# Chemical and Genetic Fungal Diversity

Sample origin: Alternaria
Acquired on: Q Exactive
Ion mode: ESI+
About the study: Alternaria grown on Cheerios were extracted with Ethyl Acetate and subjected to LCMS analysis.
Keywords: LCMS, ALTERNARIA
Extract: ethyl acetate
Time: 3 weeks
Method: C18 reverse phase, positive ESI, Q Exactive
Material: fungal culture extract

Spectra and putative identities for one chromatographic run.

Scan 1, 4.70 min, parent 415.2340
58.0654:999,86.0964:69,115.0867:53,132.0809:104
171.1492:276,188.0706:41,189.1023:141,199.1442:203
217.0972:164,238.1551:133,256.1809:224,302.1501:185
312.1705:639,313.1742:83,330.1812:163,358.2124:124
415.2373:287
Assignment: Neutral formula C22H30N4O4 ([M+H]+); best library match Tentoxin, SMILES CC(C)CC1NC(=O)C(C)N(C)C(=O)CNC(=O)C(=Cc2ccccc2)N(C)C1=O. Isomers are not excluded. Class: Organic acids and derivatives / Carboxylic acids and derivatives.
Assigned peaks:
58.0654: C3H8N+
86.0964: C5H12N+
115.0867: C5H11N2O+
132.0809: C9H10N+
171.1492: C9H19N2O+
188.0706: C11H10NO2+
189.1023: C11H13N2O+
199.1442: C10H19N2O2+
217.0972: C12H13N2O2+
238.1551: C12H20N3O2+
256.1809: C16H22N3+
302.1501: C16H20N3O3+
312.1705: C18H22N3O2+
330.1812: C18H24N3O3+ loss of C4H7NO
358.2124: C20H28N3O3+ loss of C2H3NO
415.2373: C22H31N4O4+ (precursor)

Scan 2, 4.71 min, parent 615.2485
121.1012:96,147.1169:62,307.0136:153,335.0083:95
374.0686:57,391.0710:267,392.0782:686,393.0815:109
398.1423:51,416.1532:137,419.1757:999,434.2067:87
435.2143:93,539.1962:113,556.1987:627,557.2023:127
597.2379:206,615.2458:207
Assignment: Formula C36H36F2N2O3S ([M+H]+), rings plus double bonds: 19. No structure assigned.
Assigned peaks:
121.1012: C9H13+
147.1169: C11H15+
391.0710: C22H13F2N2OS+
539.1962: C33H29F2N2OS+ loss of C3H8O2
556.1987: C33H30F2N2O2S+•
597.2379: C36H35F2N2O2S+ loss of H2O
615.2458: C36H37F2N2O3S+ (precursor)

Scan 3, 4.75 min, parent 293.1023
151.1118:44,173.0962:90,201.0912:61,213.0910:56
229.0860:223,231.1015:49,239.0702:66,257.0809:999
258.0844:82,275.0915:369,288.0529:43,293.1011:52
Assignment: Tentative: Altenuene (C15H16O6, [M+H]+), COc1cc(O)c2c(c1)C1=CC(O)C(O)CC1(C)OC2=O, or a close isomer. (Organoheterocyclic compounds / Benzopyrans).
Assigned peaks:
201.0912: C13H13O2+ loss of C2H4O4
213.0910: C14H13O2+ loss of CH4O4
229.0860: C14H13O3+ loss of CH2O2 + H2O
231.1015: C14H15O3+ loss of CH2O3
239.0702: C15H11O3+ loss of 3 H2O
257.0809: C15H13O4+ loss of 2 H2O
275.0915: C15H15O5+ loss of H2O
293.1011: C15H17O6+ (precursor)

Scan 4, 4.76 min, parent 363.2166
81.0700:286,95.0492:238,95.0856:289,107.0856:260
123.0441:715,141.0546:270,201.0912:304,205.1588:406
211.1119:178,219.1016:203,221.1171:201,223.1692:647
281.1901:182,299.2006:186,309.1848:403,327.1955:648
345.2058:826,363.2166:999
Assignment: Ion formula C21H31O5+; adduct and structure open. Likely class: Prenol lipids. Estimated probability 1.00.
Assigned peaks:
81.0700: C6H9+
95.0492: C6H7O+
95.0856: C7H11+
107.0856: C8H11+
123.0441: C7H7O2+
141.0546: C7H9O3+
201.0912: C13H13O2+
205.1588: C14H21O+
219.1016: C13H15O3+
221.1171: C13H17O3+
223.1692: C14H23O2+
281.1901: C20H25O+ loss of CH6O4
299.2006: C20H27O2+ loss of CH2O2 + H2O
309.1848: C21H25O2+ loss of 3 H2O
327.1955: C21H27O3+ loss of 2 H2O
345.2058: C21H29O4+ loss of H2O
363.2166: C21H31O5+ (precursor)

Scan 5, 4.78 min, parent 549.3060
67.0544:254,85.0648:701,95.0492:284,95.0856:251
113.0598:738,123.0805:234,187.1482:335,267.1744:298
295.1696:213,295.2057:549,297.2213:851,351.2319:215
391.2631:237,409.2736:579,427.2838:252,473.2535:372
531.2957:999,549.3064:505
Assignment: Ion formula C30H45O9+; adduct and structure open. Likely class: Steroids and steroid derivatives. Estimated probability 0.94.
Assigned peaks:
67.0544: C5H7+
85.0648: C5H9O+
95.0492: C6H7O+
95.0856: C7H11+
113.0598: C6H9O2+
123.0805: C8H11O+
187.1482: C14H19+
267.1744: C19H23O+
295.1696: C20H23O2+
295.2057: C21H27O+
297.2213: C21H29O+
351.2319: C24H31O2+
391.2631: C27H35O2+
409.2736: C27H37O3+
427.2838: C27H39O4+
473.2535: C27H37O7+ loss of C3H8O2
531.2957: C30H43O8+ loss of H2O
549.3064: C30H45O9+ (precursor)

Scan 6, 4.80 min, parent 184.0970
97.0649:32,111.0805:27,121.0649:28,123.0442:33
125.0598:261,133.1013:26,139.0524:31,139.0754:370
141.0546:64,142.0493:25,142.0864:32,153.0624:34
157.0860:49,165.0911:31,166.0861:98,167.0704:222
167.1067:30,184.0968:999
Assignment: Ion C9H14NO3+, likely [M+H]+ of C9H13NO3; structure open. Estimated probability 0.90.
Assigned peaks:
97.0649: C6H9O+ loss of C3H5NO2
111.0805: C7H11O+ loss of C2H3NO2
121.0649: C8H9O+ loss of CH5NO2
123.0442: C7H7O2+ loss of C2H7NO
125.0598: C7H9O2+ loss of C2H5NO
139.0754: C8H11O2+ loss of CH3NO
141.0546: C7H9O3+ loss of C2H5N
142.0493: C6H8NO3+ loss of C3H6
142.0864: C7H12NO2+ loss of C2H2O
157.0860: C8H13O3+ loss of HCN
166.0861: C9H12NO2+ loss of H2O
167.0704: C9H11O3+ loss of NH3
184.0968: C9H14NO3+ (precursor)
Candidates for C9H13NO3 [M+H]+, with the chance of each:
3-Aipta, CC(=O)C1=C(O)C(C(C)C)NC1=O: 0.15
something else: 0.85

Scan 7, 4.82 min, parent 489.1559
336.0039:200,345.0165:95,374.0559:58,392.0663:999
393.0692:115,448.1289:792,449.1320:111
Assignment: Unknown.

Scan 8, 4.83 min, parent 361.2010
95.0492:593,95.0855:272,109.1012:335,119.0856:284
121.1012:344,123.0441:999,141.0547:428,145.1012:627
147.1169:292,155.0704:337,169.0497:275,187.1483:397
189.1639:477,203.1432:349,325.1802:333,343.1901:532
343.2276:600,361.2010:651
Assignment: Ion formula C21H29O5+; adduct and structure open. Estimated probability 1.00.
Assigned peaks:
95.0492: C6H7O+
95.0855: C7H11+
109.1012: C8H13+
119.0856: C9H11+
121.1012: C9H13+
123.0441: C7H7O2+
141.0547: C7H9O3+
145.1012: C11H13+
147.1169: C11H15+
155.0704: C8H11O3+
169.0497: C8H9O4+
187.1483: C14H19+
189.1639: C14H21+
203.1432: C14H19O+
325.1802: C21H25O3+ loss of 2 H2O
343.1901: C21H27O4+ loss of H2O
361.2010: C21H29O5+ (precursor)

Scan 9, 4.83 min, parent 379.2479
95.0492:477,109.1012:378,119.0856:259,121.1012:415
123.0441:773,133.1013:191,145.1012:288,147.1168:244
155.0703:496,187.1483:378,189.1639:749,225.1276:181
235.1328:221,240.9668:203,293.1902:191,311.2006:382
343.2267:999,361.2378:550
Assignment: Ion formula C22H35O5+; adduct and structure open. Likely class: Prenol lipids. Estimated probability 1.00.
Assigned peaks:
95.0492: C6H7O+
109.1012: C8H13+
119.0856: C9H11+
121.1012: C9H13+
123.0441: C7H7O2+
133.1013: C10H13+
145.1012: C11H13+
147.1168: C11H15+
155.0703: C8H11O3+
187.1483: C14H19+
189.1639: C14H21+
235.1328: C14H19O3+
293.1902: C21H25O+ loss of CH10O4
311.2006: C21H27O2+ loss of CH8O3
343.2267: C22H31O3+ loss of 2 H2O
361.2378: C22H33O4+ loss of H2O

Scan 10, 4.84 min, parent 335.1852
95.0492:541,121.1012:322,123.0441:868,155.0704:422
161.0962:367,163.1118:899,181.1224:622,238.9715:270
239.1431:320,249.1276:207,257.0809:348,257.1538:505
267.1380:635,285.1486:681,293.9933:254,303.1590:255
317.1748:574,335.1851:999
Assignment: Ion formula C19H27O5+; adduct and structure open. Estimated probability 1.00.
Assigned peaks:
95.0492: C6H7O+
121.1012: C9H13+
123.0441: C7H7O2+
155.0704: C8H11O3+
161.0962: C11H13O+
163.1118: C11H15O+
181.1224: C11H17O2+
239.1431: C17H19O+ loss of C2H8O4
249.1276: C18H17O+ loss of CH10O4
257.1538: C17H21O2+ loss of C2H6O3
267.1380: C18H19O2+ loss of CH8O3
285.1486: C18H21O3+ loss of CH6O2
303.1590: C18H23O4+ loss of CH4O
317.1748: C19H25O4+ loss of H2O
335.1851: C19H27O5+ (precursor)

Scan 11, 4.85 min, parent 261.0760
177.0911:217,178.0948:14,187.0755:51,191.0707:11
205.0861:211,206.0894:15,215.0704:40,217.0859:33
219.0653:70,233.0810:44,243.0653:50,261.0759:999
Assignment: Ion C14H13O5+, likely [M+H]+ of C14H12O5; structure open. Estimated probability 0.72.
Assigned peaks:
177.0911: C11H13O2+ loss of C3O3
187.0755: C12H11O2+ loss of C2H2O3
191.0707: C11H11O3+ loss of C3H2O2
205.0861: C12H13O3+ loss of C2O2
215.0704: C13H11O3+ loss of CH2O2
217.0859: C13H13O3+ loss of CO2
219.0653: C12H11O4+ loss of C2H2O
233.0810: C13H13O4+ loss of CO
243.0653: C14H11O4+ loss of H2O
261.0759: C14H13O5+ (precursor)
Candidates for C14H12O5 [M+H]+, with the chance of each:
COc1cc(O)c2c(=O)oc3c(c2c1)C(=O)CC3C: 0.06
1-deoxyrubralactone, COc1cc(O)c2c(=O)oc3c(c2c1)C(C)CC3=O: 0.06
6-hydroxy-2,3,8-trimethyl-4-oxochromene-5,7-dicarbaldehyde, Cc1oc2c(C)c(C=O)c(O)c(C=O)c2c(=O)c1C: 0.04
something else: 0.84

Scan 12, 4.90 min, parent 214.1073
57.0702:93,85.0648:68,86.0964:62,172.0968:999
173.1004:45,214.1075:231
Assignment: Ion formula C10H16NO4+; adduct and structure open. Estimated probability 1.00.
Assigned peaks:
57.0702: C4H9+
85.0648: C5H9O+
86.0964: C5H12N+
172.0968: C8H14NO3+ loss of C2H2O
214.1075: C10H16NO4+ (precursor)
